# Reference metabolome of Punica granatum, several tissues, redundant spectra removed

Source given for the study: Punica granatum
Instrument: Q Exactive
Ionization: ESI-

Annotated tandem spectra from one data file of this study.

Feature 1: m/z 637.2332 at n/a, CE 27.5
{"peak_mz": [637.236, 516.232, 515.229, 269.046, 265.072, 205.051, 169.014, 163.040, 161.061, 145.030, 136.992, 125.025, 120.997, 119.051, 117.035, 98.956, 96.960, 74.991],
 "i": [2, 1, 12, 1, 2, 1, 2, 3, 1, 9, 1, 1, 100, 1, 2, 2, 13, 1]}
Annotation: No confident match or formula.

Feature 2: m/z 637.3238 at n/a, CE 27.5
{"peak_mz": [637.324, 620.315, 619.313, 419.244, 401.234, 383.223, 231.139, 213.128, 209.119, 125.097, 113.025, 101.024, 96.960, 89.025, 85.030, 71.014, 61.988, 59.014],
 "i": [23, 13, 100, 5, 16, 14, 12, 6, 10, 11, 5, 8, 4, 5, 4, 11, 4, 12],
 "ann": ["precursor", "", "C33H47O11- loss of H2O", "C24H35O6-", "C24H33O5-", "C24H31O4-", "C15H19O2-", "C15H17O-", "C12H17O3-", "C8H13O-", "C5H5O3-", "C4H5O3-", "", "C3H5O3-", "C4H5O2-", "C3H3O2-", "", "C2H3O2-"]}
Annotation: Ion formula probably C33H49O12-.

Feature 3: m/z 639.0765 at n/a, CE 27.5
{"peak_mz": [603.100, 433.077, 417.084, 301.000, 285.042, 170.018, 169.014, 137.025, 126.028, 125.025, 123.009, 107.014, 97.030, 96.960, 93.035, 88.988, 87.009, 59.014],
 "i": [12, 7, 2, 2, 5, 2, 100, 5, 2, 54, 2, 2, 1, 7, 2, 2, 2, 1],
 "ann": ["C27H23O16- loss of HCl", "", "", "", "C15H9O6-", "", "C7H5O5-", "C7H5O3-", "", "C6H5O3-", "", "", "", "", "", "", "", ""]}
Annotation: Ion C27H24ClO16-, likely [M+Cl]- of C27H24O16; structure open.

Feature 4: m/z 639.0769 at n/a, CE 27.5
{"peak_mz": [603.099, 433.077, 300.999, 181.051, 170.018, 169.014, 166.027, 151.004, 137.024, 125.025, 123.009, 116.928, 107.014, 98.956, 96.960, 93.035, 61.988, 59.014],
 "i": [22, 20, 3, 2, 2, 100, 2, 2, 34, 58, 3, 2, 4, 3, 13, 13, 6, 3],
 "ann": ["C27H23O16- loss of HCl", "", "", "", "", "C7H5O5-", "", "", "C7H5O3-", "C6H5O3-", "", "", "", "", "", "C6H5O-", "", ""]}
Annotation: Ion C27H24ClO16-, likely [M+Cl]- of C27H24O16; structure open. Class: Benzene and substituted derivatives.

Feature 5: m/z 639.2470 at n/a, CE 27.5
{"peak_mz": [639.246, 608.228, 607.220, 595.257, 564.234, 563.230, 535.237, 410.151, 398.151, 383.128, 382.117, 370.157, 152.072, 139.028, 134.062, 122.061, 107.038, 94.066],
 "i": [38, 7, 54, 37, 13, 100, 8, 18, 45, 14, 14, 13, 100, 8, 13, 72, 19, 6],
 "ann": ["precursor", "", "C34H31N4O7- loss of CH4O", "C34H35N4O6- loss of CO2", "", "C33H31N4O5- loss of C2H4O3", "C32H31N4O4-", "C25H20N3O3-", "C24H20N3O3-", "C23H17N3O3-•", "C20H18N2O6-•", "C23H20N3O2-", "C8H10NO2-", "", "C8H8NO-", "C7H8NO-", "C6H5NO-•", "C6H8N-"]}
Annotation: Ion C35H35N4O8-, likely [M-H]- of C35H36N4O8; structure open. Class: Tetrapyrroles and derivatives.
Structure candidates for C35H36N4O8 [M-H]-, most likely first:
  C#CC1=C(C)C(=CC2=NC(=C3c4[nH]c(Cc5[nH]c(C=O)c(C)c5CCO)c(C)c4C(=O)C3C(=O)OC)C(CCC(=O)O)C2C)NC1=O (in silico) 0.07
  C=CC1=C(C)C(=CC2=NC(=C3c4[nH]c(Cc5[nH]c(C=O)c(C=O)c5CC)c(C)c4C(=O)C3C(=O)OC)C(CCC(=O)O)C2C)NC1=O 0.06
  none of these 0.87

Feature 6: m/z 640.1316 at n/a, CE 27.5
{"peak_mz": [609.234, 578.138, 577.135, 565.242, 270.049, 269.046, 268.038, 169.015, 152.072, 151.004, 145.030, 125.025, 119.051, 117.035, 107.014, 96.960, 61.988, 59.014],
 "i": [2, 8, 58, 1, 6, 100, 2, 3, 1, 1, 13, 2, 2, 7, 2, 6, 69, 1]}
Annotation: No confident match or formula.

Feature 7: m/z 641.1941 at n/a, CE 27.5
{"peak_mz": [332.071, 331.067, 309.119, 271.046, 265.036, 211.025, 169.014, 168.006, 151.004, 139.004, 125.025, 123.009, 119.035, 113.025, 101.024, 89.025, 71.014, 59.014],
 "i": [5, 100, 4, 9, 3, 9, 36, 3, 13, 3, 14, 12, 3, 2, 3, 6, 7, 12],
 "ann": ["", "C13H15O10-", "", "C11H11O8-", "", "C9H7O6-", "C7H5O5-", "", "", "", "C6H5O3-", "", "", "", "", "C3H5O3-", "C3H3O2-", "C2H3O2-"]}
Annotation: Composition C25H37O19-; not identified further.

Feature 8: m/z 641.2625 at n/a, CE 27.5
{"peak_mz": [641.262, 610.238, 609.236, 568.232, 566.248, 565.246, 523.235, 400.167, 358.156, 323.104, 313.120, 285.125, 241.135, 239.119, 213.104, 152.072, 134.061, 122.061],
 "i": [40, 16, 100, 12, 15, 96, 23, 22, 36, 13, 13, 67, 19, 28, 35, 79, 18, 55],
 "ann": ["precursor", "", "C34H33N4O7- loss of CH4O", "", "", "C33H33N4O5- loss of C2H4O3", "", "C24H22N3O3-", "C22H20N3O2-", "C18H15N2O4-", "C17H17N2O4-", "C16H17N2O3-", "C15H17N2O-", "C15H15N2O-", "C13H13N2O-", "C8H10NO2-", "C8H8NO-", "C7H8NO-"]}
Annotation: Composition C35H37N4O8-; not identified further. Class: Tetrapyrroles and derivatives.

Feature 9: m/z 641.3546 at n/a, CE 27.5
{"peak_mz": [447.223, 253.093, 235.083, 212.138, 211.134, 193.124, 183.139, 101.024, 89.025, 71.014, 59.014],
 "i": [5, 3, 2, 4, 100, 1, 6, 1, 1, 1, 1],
 "ann": ["C21H35O10-", "", "", "", "C12H19O3-", "", "C11H19O2-", "", "", "", ""]}
Annotation: The ion is best explained as C33H53O12-.

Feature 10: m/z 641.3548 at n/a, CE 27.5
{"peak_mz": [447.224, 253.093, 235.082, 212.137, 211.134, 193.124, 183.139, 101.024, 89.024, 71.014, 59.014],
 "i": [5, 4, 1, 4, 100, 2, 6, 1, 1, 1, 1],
 "ann": ["C21H35O10-", "C9H17O8-", "", "", "C12H19O3-", "", "C11H19O2-", "", "", "", ""]}
Annotation: Precursor ion composition C33H53O12-; no structure assigned.

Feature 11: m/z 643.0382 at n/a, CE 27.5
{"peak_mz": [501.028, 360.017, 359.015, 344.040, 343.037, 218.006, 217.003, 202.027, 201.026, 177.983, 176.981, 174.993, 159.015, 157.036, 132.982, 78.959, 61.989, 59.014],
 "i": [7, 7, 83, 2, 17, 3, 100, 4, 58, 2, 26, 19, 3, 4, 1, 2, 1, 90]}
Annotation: No annotation.

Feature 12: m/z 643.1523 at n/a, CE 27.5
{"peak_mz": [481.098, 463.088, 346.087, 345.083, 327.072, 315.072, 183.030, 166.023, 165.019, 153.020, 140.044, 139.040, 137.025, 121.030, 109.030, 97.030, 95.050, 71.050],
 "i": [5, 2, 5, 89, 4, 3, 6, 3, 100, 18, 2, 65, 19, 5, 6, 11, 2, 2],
 "ann": ["C21H21O13-", "", "", "C14H17O10-", "C14H15O9-", "", "C8H7O5-", "", "C8H5O4-", "C7H5O4-", "", "C7H7O3-", "C7H5O3-", "C7H5O2-", "C6H5O2-", "C5H5O2-", "", ""]}
Annotation: Ion C27H31O18-, likely [M-H]- of C27H32O18; structure open. Class: Tannins.

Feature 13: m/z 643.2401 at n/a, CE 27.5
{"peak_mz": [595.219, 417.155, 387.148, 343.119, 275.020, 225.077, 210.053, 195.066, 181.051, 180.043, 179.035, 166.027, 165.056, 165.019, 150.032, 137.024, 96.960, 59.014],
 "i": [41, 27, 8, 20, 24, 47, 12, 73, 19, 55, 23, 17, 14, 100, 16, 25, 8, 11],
 "ann": ["C32H35O11- loss of CH4O2", "C22H25O8-", "", "C19H19O6-", "C13H7O7-", "C11H13O5-", "C10H10O5-•", "C10H11O4-", "C9H9O4-", "C9H8O4-•", "C9H7O4-", "C8H6O4-•", "C9H9O3-", "C8H5O4-", "C8H6O3-•", "C7H5O3-", "", "C2H3O2-"]}
Annotation: Composition C33H39O13-; not identified further. Class: Furanoid lignans.

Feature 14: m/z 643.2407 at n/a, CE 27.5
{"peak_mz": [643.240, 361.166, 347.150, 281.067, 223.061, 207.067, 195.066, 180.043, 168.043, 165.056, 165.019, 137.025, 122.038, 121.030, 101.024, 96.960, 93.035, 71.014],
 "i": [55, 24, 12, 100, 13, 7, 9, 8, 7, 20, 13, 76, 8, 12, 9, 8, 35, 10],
 "ann": ["precursor", "C20H25O6-", "C19H23O6-", "C13H13O7-", "C11H11O5-", "C11H11O4-", "C10H11O4-", "", "", "C9H9O3-", "C8H5O4-", "C7H5O3-", "", "C7H5O2-", "C4H5O3-", "", "C6H5O-", "C3H3O2-"]}
Annotation: Composition C33H39O13-; not identified further.

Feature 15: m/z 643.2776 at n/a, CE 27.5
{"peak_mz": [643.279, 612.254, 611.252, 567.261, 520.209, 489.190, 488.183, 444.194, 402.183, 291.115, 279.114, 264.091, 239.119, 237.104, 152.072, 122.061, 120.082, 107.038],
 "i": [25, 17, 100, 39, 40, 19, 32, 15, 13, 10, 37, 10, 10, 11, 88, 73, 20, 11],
 "ann": ["precursor", "", "C34H35N4O7- loss of CH4O", "C33H35N4O5- loss of C2H4O3", "C28H30N3O7-", "C27H27N3O6-•", "C27H26N3O6-", "C26H26N3O4-", "C24H24N3O3-", "C18H15N2O2-", "C17H15N2O2-", "C16H12N2O2-•", "C15H15N2O-", "C15H13N2O-", "C8H10NO2-", "C7H8NO-", "C8H10N-", "C6H5NO-•"]}
Annotation: Ion C35H39N4O8-, likely [M-H]- of C35H40N4O8; structure open.
Structure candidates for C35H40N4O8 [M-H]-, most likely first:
  C=CC1=C(C)C(Cc2[nH]c(C3c4[nH]c(Cc5[nH]c(C=O)c(C)c5CCO)c(C)c4C(=O)C3C(=O)OC)c(CCC(=O)O)c2C)NC1=O 0.29
  none of these 0.71

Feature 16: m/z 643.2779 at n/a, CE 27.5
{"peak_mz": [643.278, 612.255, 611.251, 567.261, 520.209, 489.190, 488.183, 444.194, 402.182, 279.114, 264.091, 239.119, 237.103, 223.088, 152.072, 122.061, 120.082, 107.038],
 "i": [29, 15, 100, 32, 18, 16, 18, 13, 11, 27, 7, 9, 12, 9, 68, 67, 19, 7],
 "ann": ["precursor", "", "C34H35N4O7- loss of CH4O", "C33H35N4O5- loss of C2H4O3", "C28H30N3O7-", "C27H27N3O6-•", "C27H26N3O6-", "C26H26N3O4-", "C24H24N3O3-", "C17H15N2O2-", "", "C15H15N2O-", "C15H13N2O-", "C14H11N2O-", "C8H10NO2-", "C7H8NO-", "C8H10N-", ""]}
Annotation: Ion C35H39N4O8-, likely [M-H]- of C35H40N4O8; structure open. Class: Tetrapyrroles and derivatives.
Structure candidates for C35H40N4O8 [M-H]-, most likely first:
  C=CC1=C(C)C(Cc2[nH]c(C3c4[nH]c(Cc5[nH]c(C=O)c(C)c5CCO)c(C)c4C(=O)C3C(=O)OC)c(CCC(=O)O)c2C)NC1=O 0.29
  none of these 0.71

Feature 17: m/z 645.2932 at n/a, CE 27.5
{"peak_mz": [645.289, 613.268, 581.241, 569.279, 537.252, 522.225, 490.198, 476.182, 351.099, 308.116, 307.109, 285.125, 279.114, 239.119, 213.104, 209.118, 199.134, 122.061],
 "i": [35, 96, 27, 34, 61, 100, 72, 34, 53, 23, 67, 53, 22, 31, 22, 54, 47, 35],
 "ann": ["precursor", "C34H37N4O7- loss of CH4O", "C33H33N4O6- loss of C2H8O2", "C33H37N4O5- loss of C2H4O3", "", "C28H32N3O7-", "C27H28N3O6-", "C26H26N3O6-", "C19H15N2O5-", "C18H16N2O3-•", "C18H15N2O3-", "C16H17N2O3-", "C17H15N2O2-", "C15H15N2O-", "C13H13N2O-", "C12H17O3-", "C11H19O3-", "C7H8NO-"]}
Annotation: Composition C35H41N4O8-; not identified further. Class: Tetrapyrroles and derivatives.

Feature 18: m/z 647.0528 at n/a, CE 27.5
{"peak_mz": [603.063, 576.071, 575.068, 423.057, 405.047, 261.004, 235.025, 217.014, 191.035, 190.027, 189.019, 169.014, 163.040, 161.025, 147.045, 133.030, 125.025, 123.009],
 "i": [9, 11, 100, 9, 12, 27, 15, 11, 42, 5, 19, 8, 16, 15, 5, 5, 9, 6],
 "ann": ["C26H19O17- loss of CO2", "", "C25H19O16- loss of C2O3", "", "C18H13O11-", "", "C11H7O6-", "", "C10H7O4-", "", "", "C7H5O5-", "C9H7O3-", "C9H5O3-", "C9H7O2-", "C8H5O2-", "C6H5O3-", ""]}
Annotation: Ion C27H19O19-, likely [M-H]- of C27H20O19; structure open.

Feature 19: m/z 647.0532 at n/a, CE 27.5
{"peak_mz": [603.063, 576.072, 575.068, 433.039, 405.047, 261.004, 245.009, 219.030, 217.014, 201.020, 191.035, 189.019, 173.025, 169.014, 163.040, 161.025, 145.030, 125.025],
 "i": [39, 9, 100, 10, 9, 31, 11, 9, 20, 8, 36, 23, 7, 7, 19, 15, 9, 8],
 "ann": ["C26H19O17- loss of CO2", "", "C25H19O16- loss of C2O3", "", "C18H13O11-", "", "", "C11H7O5-", "", "", "C10H7O4-", "", "", "C7H5O5-", "C9H7O3-", "C9H5O3-", "C9H5O2-", "C6H5O3-"]}
Annotation: Ion C27H19O19-, likely [M-H]- of C27H20O19; structure open.

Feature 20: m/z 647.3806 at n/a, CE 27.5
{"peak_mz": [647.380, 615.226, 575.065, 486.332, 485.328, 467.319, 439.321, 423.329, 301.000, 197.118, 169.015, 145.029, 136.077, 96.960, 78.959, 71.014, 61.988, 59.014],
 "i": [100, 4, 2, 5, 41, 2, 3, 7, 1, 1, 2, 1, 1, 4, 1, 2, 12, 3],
 "ann": ["precursor", "", "", "", "C30H45O5-", "C30H43O4-", "", "", "", "", "C7H5O5-", "", "", "", "", "C3H3O2-", "", "C2H3O2-"]}
Annotation: Composition C36H55O10-; not identified further. Class: Prenol lipids.

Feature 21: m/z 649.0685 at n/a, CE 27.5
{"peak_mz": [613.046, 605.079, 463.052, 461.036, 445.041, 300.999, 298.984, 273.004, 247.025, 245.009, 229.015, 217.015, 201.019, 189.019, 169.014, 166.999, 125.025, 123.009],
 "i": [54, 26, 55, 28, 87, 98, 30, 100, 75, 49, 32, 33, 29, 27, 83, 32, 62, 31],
 "ann": ["", "C26H21O17- loss of CO2", "C20H15O13-", "C20H13O13-", "C20H13O12-", "", "", "", "C12H7O6-", "", "", "", "", "", "C7H5O5-", "", "C6H5O3-", ""]}
Annotation: Ion C27H21O19-, likely [M-H]- of C27H22O19; structure open.

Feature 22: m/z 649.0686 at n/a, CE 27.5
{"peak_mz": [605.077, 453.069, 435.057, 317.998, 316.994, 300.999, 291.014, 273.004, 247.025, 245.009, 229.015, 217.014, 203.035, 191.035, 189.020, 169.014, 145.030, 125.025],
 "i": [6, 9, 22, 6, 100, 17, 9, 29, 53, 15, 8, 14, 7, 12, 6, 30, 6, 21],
 "ann": ["", "C19H17O13-", "C19H15O12-", "", "", "", "C13H7O8-", "", "C12H7O6-", "", "", "", "C11H7O4-", "C10H7O4-", "", "C7H5O5-", "C9H5O2-", "C6H5O3-"]}
Annotation: Ion C27H21O19-, likely [M-H]- of C27H22O19; structure open. Class: Tannins.

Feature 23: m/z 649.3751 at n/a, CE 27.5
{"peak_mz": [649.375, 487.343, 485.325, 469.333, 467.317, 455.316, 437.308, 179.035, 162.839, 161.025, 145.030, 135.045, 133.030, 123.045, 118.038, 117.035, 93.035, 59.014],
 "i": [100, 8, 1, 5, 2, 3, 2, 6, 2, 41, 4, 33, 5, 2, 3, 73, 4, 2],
 "ann": ["precursor", "C30H47O5-", "", "C30H45O4-", "", "", "", "C9H7O4-", "", "C9H5O3-", "C9H5O2-", "C8H7O2-", "C8H5O2-", "", "", "C8H5O-", "C6H5O-", ""]}
Annotation: Ion C39H53O8-, likely [M-H]- of C39H54O8; structure open.

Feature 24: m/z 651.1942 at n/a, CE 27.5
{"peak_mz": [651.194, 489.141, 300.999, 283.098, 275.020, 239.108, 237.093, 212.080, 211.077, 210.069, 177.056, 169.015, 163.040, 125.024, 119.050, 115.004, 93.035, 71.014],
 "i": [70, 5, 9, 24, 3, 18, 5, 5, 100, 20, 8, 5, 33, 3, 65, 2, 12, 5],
 "ann": ["precursor", "C24H25O11-", "", "C17H15O4-", "", "C16H15O2-", "C16H13O2-", "", "C14H11O2-", "C14H10O2-•", "C10H9O3-", "C7H5O5-", "C9H7O3-", "", "C8H7O-", "", "C6H5O-", "C3H3O2-"]}
Annotation: Ion C30H35O16-, likely [M-H]- of C30H36O16; structure open.

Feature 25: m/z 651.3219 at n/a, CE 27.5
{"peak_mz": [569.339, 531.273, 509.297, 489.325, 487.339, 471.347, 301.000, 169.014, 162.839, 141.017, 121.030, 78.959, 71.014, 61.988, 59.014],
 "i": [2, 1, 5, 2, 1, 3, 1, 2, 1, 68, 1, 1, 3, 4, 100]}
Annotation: Unassigned.

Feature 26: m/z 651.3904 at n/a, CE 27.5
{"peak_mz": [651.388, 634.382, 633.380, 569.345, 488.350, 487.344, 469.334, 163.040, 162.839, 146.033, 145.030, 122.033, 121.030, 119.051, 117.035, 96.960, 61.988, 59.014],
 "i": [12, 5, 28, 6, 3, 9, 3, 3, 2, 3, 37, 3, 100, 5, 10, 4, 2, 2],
 "ann": ["precursor", "", "C39H53O7- loss of H2O", "", "", "C30H47O5-", "", "", "", "", "C9H5O2-", "", "C7H5O2-", "C8H7O-", "C8H5O-", "", "", ""]}
Annotation: Ion C39H55O8-, likely [M-H]- of C39H56O8; structure open.

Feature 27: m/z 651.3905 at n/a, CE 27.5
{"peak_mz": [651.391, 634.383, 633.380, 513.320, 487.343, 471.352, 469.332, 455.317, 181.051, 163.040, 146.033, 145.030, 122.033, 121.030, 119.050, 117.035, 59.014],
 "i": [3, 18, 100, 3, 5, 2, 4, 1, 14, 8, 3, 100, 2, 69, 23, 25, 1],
 "ann": ["precursor", "", "C39H53O7- loss of H2O", "", "C30H47O5-", "", "", "", "C9H9O4-", "C9H7O3-", "", "C9H5O2-", "", "C7H5O2-", "C8H7O-", "C8H5O-", ""]}
Annotation: Ion C39H55O8-, likely [M-H]- of C39H56O8; structure open.

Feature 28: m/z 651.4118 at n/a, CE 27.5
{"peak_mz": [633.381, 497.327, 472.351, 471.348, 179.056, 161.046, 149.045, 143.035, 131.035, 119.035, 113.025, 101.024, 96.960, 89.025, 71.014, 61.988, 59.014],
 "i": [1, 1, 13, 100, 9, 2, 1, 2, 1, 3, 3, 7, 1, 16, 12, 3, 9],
 "ann": ["", "", "", "C30H47O4-", "C6H11O6-", "", "", "", "", "", "", "C4H5O3-", "", "C3H5O3-", "C3H3O2-", "", "C2H3O2-"]}
Annotation: Composition C36H59O10-; not identified further.

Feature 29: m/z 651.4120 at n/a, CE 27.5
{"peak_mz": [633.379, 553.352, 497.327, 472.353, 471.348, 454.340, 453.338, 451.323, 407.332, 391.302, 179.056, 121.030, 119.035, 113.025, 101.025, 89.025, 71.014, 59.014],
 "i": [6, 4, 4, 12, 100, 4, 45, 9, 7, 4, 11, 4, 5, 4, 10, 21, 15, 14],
 "ann": ["", "", "", "", "C30H47O4-", "", "C30H45O3-", "", "C29H43O-", "", "C6H11O6-", "", "C4H7O4-", "", "C4H5O3-", "C3H5O3-", "C3H3O2-", "C2H3O2-"]}
Annotation: Composition C36H59O10-; not identified further.
